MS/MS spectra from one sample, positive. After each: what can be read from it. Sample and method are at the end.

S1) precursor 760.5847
strong (>30%): 184.074 [C5H15NO4P+]
medium (5-30%): 96.916 143.093 143.955 185.080 207.001 240.092 243.021 261.050 [C10H14O6P+] 325.299 339.291 [C21H39O3+] 371.133 371.194 378.201 405.076 472.128 512.261 589.030 603.207 610.823 661.624 758.591
Annotation?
Level 3: PC 34:1 | C42H82NO8P | [M+H]+. RT = 6.7 min

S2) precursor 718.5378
strong (>30%): 184.073 [C5H15NO4P+] 185.075 577.519 [C37H69O4+ (C2H8NO4P lost)]
medium (5-30%): 59.090 86.116 87.043 89.106 93.069 [C7H9+] 97.069 109.101 [C8H13+] 208.914 242.838 265.252 [C18H33O+] 308.292 314.279 513.300 575.504 [C37H67O4+ (C2H10NO4P lost)] 576.515 578.522 579.539 [C37H71O4+ (C2H6NO4P lost)] 647.440 715.528
Best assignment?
The ion is C39H77NO8P+. RT = 10.2 min

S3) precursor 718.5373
strong (>30%): 184.073 [C5H15NO4P+] 577.515 [C37H69O4+ (C2H8NO4P lost)]
medium (5-30%): 101.071 110.106 121.103 137.135 167.139 171.115 177.113 185.073 199.173 306.280 [C20H36NO+] 421.246 454.278 534.819 552.341 575.487 575.518 [C34H72O4P+ (C5H5NO4 lost)] 576.502 [C36H66NO4+ (C3H11O4P lost)] 577.578 578.519 579.527
Annotation?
The ion is C39H77NO8P+. RT = 10.2 min

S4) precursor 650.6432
strong (>30%): 264.268 [C18H34N+]
medium (5-30%): 107.086 [C8H11+] 117.155 124.088 252.244 252.271 256.883 265.133 265.272 266.282 282.280 [C18H36NO+] 283.281 292.293 293.301 329.194 411.396 425.182 514.045 600.604 [C41H78NO+ (CH6O2 lost)] 647.424 647.472 648.437
Which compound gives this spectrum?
Head-group and chain ions give ceramide: Cer 18:1;O2/24:0, C42H83NO3, [M+H]+. RT = 12.6 min

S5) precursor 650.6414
strong (>30%): 264.269 [C18H34N+] 265.277 282.276
medium (5-30%): 117.088 169.085 [C9H13O3+] 176.062 226.958 252.267 [C17H34N+] 253.282 264.306 266.272 280.300 [C19H38N+] 283.283 283.316 292.302 [C20H38N+] 320.960 600.641 633.636 634.630 647.434 647.536 648.443
Which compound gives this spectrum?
Lipid: Cer 18:1;O2/24:0 (C42H83NO3, [M+H]+). RT = 12.6 min

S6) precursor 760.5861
strong (>30%): 184.075 [C12H10NO+]
medium (5-30%): 128.016 138.997 184.099 185.082 [C9H13O4+] 187.146 205.077 256.134 [C16H18NO2+] 307.006 355.043 355.283 [C21H39O4+] 401.807 500.336 [C23H51NO8P+] 558.629 575.499 [C37H67O4+ (C5H16NO4P lost)] 588.587 596.673 598.904 624.636 643.562 669.980 758.584
Identity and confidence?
Lipid: PC 34:1 (C42H82NO8P, [M+H]+). Only the total of carbons and double bonds is known. RT = 13.5 min

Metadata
Source given for the study: Homo sapiens
MS platform: maXis
Preparation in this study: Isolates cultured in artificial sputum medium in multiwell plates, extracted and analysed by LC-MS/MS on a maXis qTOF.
Material: culture
Medium: artificial sputum medium
Data set: CF Strains ASM Media
